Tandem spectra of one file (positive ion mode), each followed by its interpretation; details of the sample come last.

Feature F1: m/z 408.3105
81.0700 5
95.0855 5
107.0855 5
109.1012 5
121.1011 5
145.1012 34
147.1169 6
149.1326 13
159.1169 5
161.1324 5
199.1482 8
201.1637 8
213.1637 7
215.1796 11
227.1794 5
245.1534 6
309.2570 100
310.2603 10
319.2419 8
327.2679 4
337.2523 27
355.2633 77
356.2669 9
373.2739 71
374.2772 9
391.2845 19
Level 3: C24H38O4 | [M+NH4]+ | 12-Ketolithocholic acid or isomer | CC(CCC(=O)O)C1CCC2C3CCC4CC(O)CCC4(C)C3CC(=O)C12C. (Lipids and lipid-like molecules / Steroids and steroid derivatives). Eluted at 3.8 min.
Annotated peaks: 81.0700 = C6H9+ | 95.0855 = C7H11+ | 107.0855 = C8H11+ | 109.1012 = C8H13+ | 121.1011 = C9H13+ | 145.1012 = C11H13+ | 147.1169 = C11H15+ | 149.1326 = C11H17+ | 159.1169 = C12H15+ | 161.1324 = C12H17+ | 199.1482 = C15H19+ | 201.1637 = C15H21+ | 213.1637 = C16H21+ (loss of C8H21NO4) | 215.1796 = C16H23+ (loss of C8H19NO4) | 309.2570 = C23H33+ (loss of CH9NO4) | 337.2523 = C24H33O+ (loss of H9NO3) | 355.2633 = C24H35O2+ (loss of 2 H2O + NH3) | 373.2739 = C24H37O3+ (loss of H2O + NH3) | 391.2845 = C24H39O4+ (loss of NH3)

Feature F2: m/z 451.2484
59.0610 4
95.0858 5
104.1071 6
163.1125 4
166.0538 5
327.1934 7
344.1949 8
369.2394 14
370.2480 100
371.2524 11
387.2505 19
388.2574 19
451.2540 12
No confident match or formula. Eluted at 3.8 min.

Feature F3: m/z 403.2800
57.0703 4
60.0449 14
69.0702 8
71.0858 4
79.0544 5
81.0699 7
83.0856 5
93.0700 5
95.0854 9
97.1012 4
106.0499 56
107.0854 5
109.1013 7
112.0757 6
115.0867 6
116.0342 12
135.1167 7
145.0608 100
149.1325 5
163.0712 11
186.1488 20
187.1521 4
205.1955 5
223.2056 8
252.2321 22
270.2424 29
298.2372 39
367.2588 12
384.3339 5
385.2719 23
C20H39N2O6+; most likely C20H38N2O6 as [M+H]+. No structure assigned. Class: Carboxylic acids and derivatives. Eluted at 3.9 min.
Chance of each structure for C20H38N2O6 [M+H]+: CC(C)CCCCCCCCCC(O)CC(=O)NCC(=O)NC(CO)C(=O)O (in silico): 0.12 | CCCCCCCCCCCCC(O)CC(=O)NCC(=O)NC(CO)C(=O)O (in silico): 0.06 | not listed: 0.82
Annotated peaks: 57.0703 = C4H9+ | 60.0449 = C2H6NO+ | 69.0702 = C5H9+ | 71.0858 = C5H11+ | 79.0544 = C6H7+ | 81.0699 = C6H9+ | 83.0856 = C6H11+ | 93.0700 = C7H9+ | 95.0854 = C7H11+ | 97.1012 = C7H13+ | 106.0499 = C3H8NO3+ | 107.0854 = C8H11+ | 109.1013 = C8H13+ | 112.0757 = C6H10NO+ | 115.0867 = C5H11N2O+ | 116.0342 = C4H6NO3+ | 135.1167 = C10H15+ | 145.0608 = C5H9N2O3+ | 149.1325 = C11H17+ | 163.0712 = C5H11N2O4+ | 186.1488 = C10H20NO2+ | 205.1955 = C15H25+ (loss of C5H14N2O6) | 223.2056 = C15H27O+ (loss of C5H12N2O5) | 252.2321 = C16H30NO+ (loss of C4H9NO5) | 270.2424 = C16H32NO2+ (loss of C4H7NO4) | 298.2372 = C17H32NO3+ (loss of C3H7NO3) | 367.2588 = C20H35N2O4+ (loss of 2 H2O)

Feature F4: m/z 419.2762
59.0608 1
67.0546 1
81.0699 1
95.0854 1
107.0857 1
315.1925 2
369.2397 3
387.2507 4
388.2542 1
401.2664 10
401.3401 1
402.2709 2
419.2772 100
C23H40NaO5+; most likely C23H40O5 as [M+Na]+. No structure assigned. Eluted at 4.0 min.
Annotated peaks: 67.0546 = C5H7+ | 81.0699 = C6H9+ | 95.0854 = C7H11+ | 107.0857 = C8H11+ | 315.1925 = C18H28NaO3+ (loss of C5H12O2) | 387.2507 = C22H36NaO4+ (loss of CH4O) | 401.2664 = C23H38NaO4+ (loss of H2O) | 419.2772 = precursor

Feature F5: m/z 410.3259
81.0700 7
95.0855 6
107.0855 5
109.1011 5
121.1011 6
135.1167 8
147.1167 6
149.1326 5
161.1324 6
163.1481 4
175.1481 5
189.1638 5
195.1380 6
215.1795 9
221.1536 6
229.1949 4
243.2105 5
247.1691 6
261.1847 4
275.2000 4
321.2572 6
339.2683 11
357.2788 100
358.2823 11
ChenoDeoxyCholic acid, CC(CCC(=O)O)C1CCC2C3C(O)CC4CC(O)CCC4(C)C3CCC12C or a close isomer (C24H40O4, [M+NH4]+). Class: Steroids and steroid derivatives. Eluted at 4.0 min.
Chance of each structure for C24H40O4 [M+NH4]+: Deoxycholic acid, CC(CCC(=O)O)C1CCC2C3CCC4CC(O)CCC4(C)C3CC(O)C12C: 0.30 | ChenoDeoxyCholic acid, CC(CCC(=O)O)C1CCC2C3C(O)CC4CC(O)CCC4(C)C3CCC12C: 0.11 | Hyodeoxycholic acid, CC(CCC(=O)O)C1CCC2C3CC(O)C4CC(O)CCC4(C)C3CCC12C: 0.09 | 11beta,12beta-Dihydroxy-5beta-cholan-24-oic Acid, CC(CCC(=O)O)C1CCC2C3CCC4CCCCC4(C)C3C(O)C(O)C12C: 0.05 | CC(CCC(=O)O)C1CCC2C3CCC4CC(O)CCC4(C)C3C(O)CC12C: 0.05 | not listed: 0.40
Annotated peaks: 81.0700 = C6H9+ | 95.0855 = C7H11+ | 107.0855 = C8H11+ | 109.1011 = C8H13+ | 121.1011 = C9H13+ | 135.1167 = C10H15+ | 147.1167 = C11H15+ | 149.1326 = C11H17+ | 161.1324 = C12H17+ | 163.1481 = C12H19+ | 175.1481 = C13H19+ | 189.1638 = C14H21+ | 195.1380 = C12H19O2+ | 215.1795 = C16H23+ (loss of C8H21NO4) | 221.1536 = C14H21O2+ (loss of C10H23NO2) | 321.2572 = C24H33+ (loss of H11NO4) | 339.2683 = C24H35O+ (loss of H9NO3) | 357.2788 = C24H37O2+ (loss of 2 H2O + NH3)

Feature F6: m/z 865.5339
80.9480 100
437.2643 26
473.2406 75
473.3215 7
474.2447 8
No confident match or formula. Eluted at 4.0 min.

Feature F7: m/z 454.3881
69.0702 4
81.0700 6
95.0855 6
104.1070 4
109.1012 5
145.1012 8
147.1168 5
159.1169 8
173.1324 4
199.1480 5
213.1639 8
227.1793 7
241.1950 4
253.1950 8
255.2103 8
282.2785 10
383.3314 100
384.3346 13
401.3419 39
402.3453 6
5beta-cholestane-3alpha,7alpha,12alpha,26-tetrol, CC(CO)CCCC(C)C1CCC2C3C(O)CC4CC(O)CCC4(C)C3CC(O)C12C or a close isomer (C27H48O4, [M+NH4]+). Class: Steroids and steroid derivatives. Eluted at 4.2 min.
Chance of each structure for C27H48O4 [M+NH4]+: 5beta-cholestane-3alpha,7alpha,12alpha,26-tetrol, CC(CO)CCCC(C)C1CCC2C3C(O)CC4CC(O)CCC4(C)C3CC(O)C12C: 0.42 | 5beta-Cholestane-3alpha,7alpha,12alpha,23-tetrol, CC(C)CC(O)CC(C)C1CCC2C3C(O)CC4CC(O)CCC4(C)C3CC(O)C12C: 0.05 | Cholestane-3,7,12,25-tetrol, CC(CCCC(C)(C)O)C1CCC2C3C(O)CC4CC(O)CCC4(C)C3CC(O)C12C: 0.04 | 5alpha-Cholestane-3alpha,7alpha,16alpha,26-tetrol, CC(CO)CCCC(C)C1C(O)CC2C3C(O)CC4CC(O)CCC4(C)C3CCC21C: 0.04 | 5beta-cholestane-3alpha,7alpha,12alpha,24-tetrol, CC(C)C(O)CCC(C)C1CCC2C3C(O)CC4CC(O)CCC4(C)C3CC(O)C12C: 0.03 | not listed: 0.42
Annotated peaks: 69.0702 = C5H9+ | 81.0700 = C6H9+ | 95.0855 = C7H11+ | 109.1012 = C8H13+ | 145.1012 = C11H13+ | 147.1168 = C11H15+ | 159.1169 = C12H15+ | 173.1324 = C13H17+ | 199.1480 = C15H19+ | 213.1639 = C16H21+ | 227.1793 = C17H23+ | 241.1950 = C18H25+ | 282.2785 = C18H36NO+ (loss of C9H16O3) | 383.3314 = C27H43O+ (loss of H9NO3) | 401.3419 = C27H45O2+ (loss of 2 H2O + NH3)

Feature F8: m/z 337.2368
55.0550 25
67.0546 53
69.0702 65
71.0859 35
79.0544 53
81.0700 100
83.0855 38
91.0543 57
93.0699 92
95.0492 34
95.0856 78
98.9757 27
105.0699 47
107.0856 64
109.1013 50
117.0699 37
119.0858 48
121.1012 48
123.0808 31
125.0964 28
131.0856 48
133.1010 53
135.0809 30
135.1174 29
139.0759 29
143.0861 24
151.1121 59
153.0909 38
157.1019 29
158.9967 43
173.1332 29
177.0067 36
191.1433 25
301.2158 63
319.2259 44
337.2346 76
Unknown. Eluted at 4.2 min.

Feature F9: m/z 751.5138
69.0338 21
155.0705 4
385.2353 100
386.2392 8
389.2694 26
No annotation. Eluted at 4.2 min.

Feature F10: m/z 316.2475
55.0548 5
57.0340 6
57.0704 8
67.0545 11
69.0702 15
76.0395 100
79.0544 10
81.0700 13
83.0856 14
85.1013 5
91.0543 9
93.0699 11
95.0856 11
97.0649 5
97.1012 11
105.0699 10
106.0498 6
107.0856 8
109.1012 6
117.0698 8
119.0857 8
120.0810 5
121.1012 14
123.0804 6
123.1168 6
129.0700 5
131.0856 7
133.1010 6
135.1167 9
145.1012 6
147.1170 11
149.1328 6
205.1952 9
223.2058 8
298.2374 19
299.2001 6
Level 3: related to the [M+H]+ ion of 3-hydroxytetradecanoyl glycine, CCCCCCCCCCCC(O)CC(=O)NCC(=O)O, with +CH2 (+14.0157 Da). (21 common, 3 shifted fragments) Formula C17H33NO4, [M+H]+. Probably one more CH2 (methylated form or homolog); the site is not known. The link is tentative. Eluted at 4.3 min.
Annotated peaks: 55.0548 = C4H7+ | 57.0704 = C4H9+ | 67.0545 = C5H7+ | 69.0702 = C5H9+ | 76.0395 = C2H6NO2+ | 79.0544 = C6H7+ | 81.0700 = C6H9+ | 83.0856 = C6H11+ | 85.1013 = C6H13+ | 93.0699 = C7H9+ | 95.0856 = C7H11+ | 97.0649 = C6H9O+ | 97.1012 = C7H13+ | 107.0856 = C8H11+ | 109.1012 = C8H13+ | 121.1012 = C9H13+ (loss of C8H21NO4) | 123.1168 = C9H15+ (loss of C8H19NO4) | 135.1167 = C10H15+ (loss of C7H19NO4) | 149.1328 = C11H17+ (loss of C6H17NO4) | 205.1952 = C15H25+ (loss of C2H9NO4) | 223.2058 = C15H27O+ (loss of C2H7NO3) | 298.2374 = C17H32NO3+ (loss of H2O)

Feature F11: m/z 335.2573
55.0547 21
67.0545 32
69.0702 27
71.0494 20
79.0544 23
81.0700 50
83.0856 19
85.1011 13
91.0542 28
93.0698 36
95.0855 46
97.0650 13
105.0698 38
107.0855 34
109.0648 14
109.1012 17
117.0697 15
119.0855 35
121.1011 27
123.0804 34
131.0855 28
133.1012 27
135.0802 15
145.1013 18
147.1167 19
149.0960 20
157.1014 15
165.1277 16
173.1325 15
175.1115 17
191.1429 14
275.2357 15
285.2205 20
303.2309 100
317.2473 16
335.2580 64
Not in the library, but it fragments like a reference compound (CC1=C(CCC(C)CC(=O)O)C2(C)CCCC(C)(C)C2C(=O)C1) offset by +14.0157 = +CH2. (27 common, 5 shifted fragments) So [M+H]+ of C21H34O3. The scaffold is a hypothesis. Eluted at 4.3 min.
Annotated peaks: 79.0544 = C6H7+ | 81.0700 = C6H9+ | 83.0856 = C6H11+ | 91.0542 = C7H7+ | 93.0698 = C7H9+ | 95.0855 = C7H11+ | 97.0650 = C6H9O+ | 105.0698 = C8H9+ | 107.0855 = C8H11+ | 109.0648 = C7H9O+ | 109.1012 = C8H13+ | 117.0697 = C9H9+ | 119.0855 = C9H11+ | 121.1011 = C9H13+ | 123.0804 = C8H11O+ | 131.0855 = C10H11+ | 133.1012 = C10H13+ | 135.0802 = C9H11O+ | 145.1013 = C11H13+ (loss of C10H22O3) | 147.1167 = C11H15+ (loss of C10H20O3) | 149.0960 = C10H13O+ (loss of C11H22O2) | 165.1277 = C11H17O+ (loss of C10H18O2) | 173.1325 = C13H17+ (loss of C8H18O3) | 191.1429 = C13H19O+ (loss of C8H16O2) | 275.2357 = C19H31O+ (loss of C2H4O2) | 285.2205 = C20H29O+ (loss of CH6O2) | 303.2309 = C20H31O2+ (loss of CH4O) | 317.2473 = C21H33O2+ (loss of H2O) | 335.2580 = precursor

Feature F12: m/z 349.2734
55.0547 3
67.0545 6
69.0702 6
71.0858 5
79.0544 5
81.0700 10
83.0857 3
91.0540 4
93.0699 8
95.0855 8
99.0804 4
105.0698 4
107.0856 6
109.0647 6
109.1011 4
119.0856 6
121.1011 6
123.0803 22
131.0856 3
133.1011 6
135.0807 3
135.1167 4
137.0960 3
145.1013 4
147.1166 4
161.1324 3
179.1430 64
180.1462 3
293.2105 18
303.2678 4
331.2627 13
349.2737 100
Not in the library, but it fragments like FA 18:3;O offset by +54.0470 = +C4H6. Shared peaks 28, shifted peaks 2. Formula C22H36O3, [M+H]+. The link is tentative. Eluted at 4.4 min.
Annotated peaks: 55.0547 = C4H7+ | 67.0545 = C5H7+ | 69.0702 = C5H9+ | 71.0858 = C5H11+ | 79.0544 = C6H7+ | 81.0700 = C6H9+ | 83.0857 = C6H11+ | 91.0540 = C7H7+ | 93.0699 = C7H9+ | 95.0855 = C7H11+ | 99.0804 = C6H11O+ | 105.0698 = C8H9+ | 107.0856 = C8H11+ | 109.0647 = C7H9O+ | 109.1011 = C8H13+ | 119.0856 = C9H11+ | 121.1011 = C9H13+ | 131.0856 = C10H11+ | 133.1011 = C10H13+ | 135.1167 = C10H15+ | 137.0960 = C9H13O+ | 145.1013 = C11H13+ | 147.1166 = C11H15+ | 161.1324 = C12H17+ (loss of C10H20O3) | 179.1430 = C12H19O+ (loss of C10H18O2) | 331.2627 = C22H35O2+ (loss of H2O) | 349.2737 = precursor

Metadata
Source given for the study: environmental samples
Mass spectrometer: Q Exactive
Preparation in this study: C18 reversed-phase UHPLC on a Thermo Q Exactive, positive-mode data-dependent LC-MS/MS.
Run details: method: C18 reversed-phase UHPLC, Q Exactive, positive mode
Dataset: EMP 500 Metabolomics
